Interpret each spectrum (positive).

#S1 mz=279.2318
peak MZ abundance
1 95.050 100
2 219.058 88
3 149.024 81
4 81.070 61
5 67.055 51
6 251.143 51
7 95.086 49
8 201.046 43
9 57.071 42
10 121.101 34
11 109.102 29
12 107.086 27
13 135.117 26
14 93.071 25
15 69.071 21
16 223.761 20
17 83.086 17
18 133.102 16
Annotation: The ion is C18H31O2+. Elutes at 10.4 min.
Fragment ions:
m/z 135.117 C10H15+
m/z 133.102 C10H13+
m/z 121.101 C9H13+
m/z 109.102 C8H13+
m/z 107.086 C8H11+
m/z 95.086 C7H11+
m/z 95.050 C6H7O+
m/z 93.071 C7H9+
m/z 83.086 C6H11+
m/z 81.070 C6H9+
m/z 69.071 C5H9+
m/z 67.055 C5H7+
m/z 57.071 C4H9+

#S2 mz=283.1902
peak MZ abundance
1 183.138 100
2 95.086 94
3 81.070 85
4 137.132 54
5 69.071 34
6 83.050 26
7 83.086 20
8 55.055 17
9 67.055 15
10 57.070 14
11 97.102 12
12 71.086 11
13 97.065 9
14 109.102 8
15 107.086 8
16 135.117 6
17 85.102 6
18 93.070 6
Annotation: C16H27O4+; most likely C16H26O4 as [M+H]+. No structure assigned. Elutes at 10.3 min.
Fragment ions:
m/z 183.138 C11H19O2+
m/z 137.132 C10H17+
m/z 135.117 C10H15+
m/z 109.102 C8H13+
m/z 107.086 C8H11+
m/z 97.102 C7H13+
m/z 97.065 C6H9O+
m/z 95.086 C7H11+
m/z 93.070 C7H9+
m/z 85.102 C6H13+
m/z 83.086 C6H11+
m/z 83.050 C5H7O+
m/z 81.070 C6H9+
m/z 71.086 C5H11+
m/z 69.071 C5H9+
m/z 67.055 C5H7+
m/z 57.070 C4H9+
m/z 55.055 C4H7+

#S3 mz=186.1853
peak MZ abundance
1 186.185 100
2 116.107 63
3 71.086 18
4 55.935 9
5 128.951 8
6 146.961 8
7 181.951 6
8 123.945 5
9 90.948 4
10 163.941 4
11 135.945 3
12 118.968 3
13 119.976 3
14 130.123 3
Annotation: C11H24NO+; most likely C11H23NO as [M+H]+. No structure assigned. Elutes at 9.3 min.
Candidates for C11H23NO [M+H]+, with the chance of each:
3-methyl-N-(2-methylbutyl)pentanamide, CCC(C)CNC(=O)CC(C)CC: 0.16
CCC(C)CNC(=O)C(C)C(C)C (in silico): 0.15
N-[(2S)-2-methylbutyl]hexanamide, CCCCCC(=O)NCC(C)CC: 0.04
none of these: 0.65
Fragment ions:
m/z 186.185 C11H24NO+ precursor
m/z 130.123 C7H16NO+
m/z 116.107 C6H14NO+
m/z 71.086 C5H11+

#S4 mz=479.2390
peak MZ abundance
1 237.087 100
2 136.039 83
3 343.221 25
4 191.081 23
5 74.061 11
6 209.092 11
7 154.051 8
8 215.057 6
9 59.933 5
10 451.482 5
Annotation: C24H35N2O8+; most likely C24H34N2O8 as [M+H]+. No structure assigned. Class: Carboxylic acids and derivatives. Elutes at 10.2 min.
Fragment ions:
m/z 237.087 C11H13N2O4+
m/z 209.092 C10H13N2O3+
m/z 191.081 C10H11N2O2+
m/z 154.051 C7H8NO3+
m/z 136.039 C7H6NO2+
m/z 74.061 C3H8NO+

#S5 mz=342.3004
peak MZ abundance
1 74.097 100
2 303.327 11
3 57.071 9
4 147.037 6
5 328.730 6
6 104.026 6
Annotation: The ion is C20H40NO3+. Class: Fatty Acyls. Elutes at 9.9 min.
Fragment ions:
m/z 74.097 C4H12N+
m/z 57.071 C4H9+

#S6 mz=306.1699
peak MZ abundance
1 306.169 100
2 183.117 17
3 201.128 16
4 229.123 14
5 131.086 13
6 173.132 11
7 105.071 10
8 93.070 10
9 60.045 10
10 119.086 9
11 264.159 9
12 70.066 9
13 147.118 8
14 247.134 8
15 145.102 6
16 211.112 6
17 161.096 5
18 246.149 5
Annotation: The ion is C17H24NO4+. Elutes at 4.9 min.
Fragment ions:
m/z 306.169 C17H24NO4+ precursor
m/z 264.159 C15H22NO3+
m/z 247.134 C15H19O3+
m/z 246.149 C15H20NO2+
m/z 229.123 C15H17O2+
m/z 211.112 C15H15O+
m/z 201.128 C14H17O+
m/z 183.117 C14H15+
m/z 173.132 C13H17+
m/z 161.096 C11H13O+
m/z 147.118 C11H15+
m/z 145.102 C11H13+
m/z 131.086 C10H11+
m/z 119.086 C9H11+
m/z 105.071 C8H9+
m/z 93.070 C7H9+
m/z 70.066 C4H8N+
m/z 60.045 C2H6NO+

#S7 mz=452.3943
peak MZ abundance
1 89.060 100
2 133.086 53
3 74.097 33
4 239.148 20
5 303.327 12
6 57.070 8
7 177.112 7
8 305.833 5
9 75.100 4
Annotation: The ion is C24H54NO6+. Elutes at 10.9 min.
Fragment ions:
m/z 57.070 C4H9+

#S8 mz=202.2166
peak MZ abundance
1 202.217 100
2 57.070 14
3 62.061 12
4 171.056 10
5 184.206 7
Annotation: C12H28NO+; most likely C12H27NO as [M+H]+. No structure assigned. Elutes at 5.8 min.
Candidates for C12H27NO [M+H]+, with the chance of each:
2-(decan-2-ylamino)ethanol, CCCCCCCCC(C)NCCO: 0.06
1-(decan-2-ylamino)ethanol, CCCCCCCCC(C)NC(C)O: 0.04
none of these: 0.90
Fragment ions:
m/z 202.217 C12H28NO+ precursor
m/z 184.206 C12H26N+
m/z 62.061 C2H8NO+
m/z 57.070 C4H9+

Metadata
Acquired on: Q Exactive HF
Preparation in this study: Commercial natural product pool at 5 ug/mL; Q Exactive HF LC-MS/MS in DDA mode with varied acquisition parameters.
Material: commercial natural products pool
Dose: 5 ug/mL
Method: DDA, Top 5
Title: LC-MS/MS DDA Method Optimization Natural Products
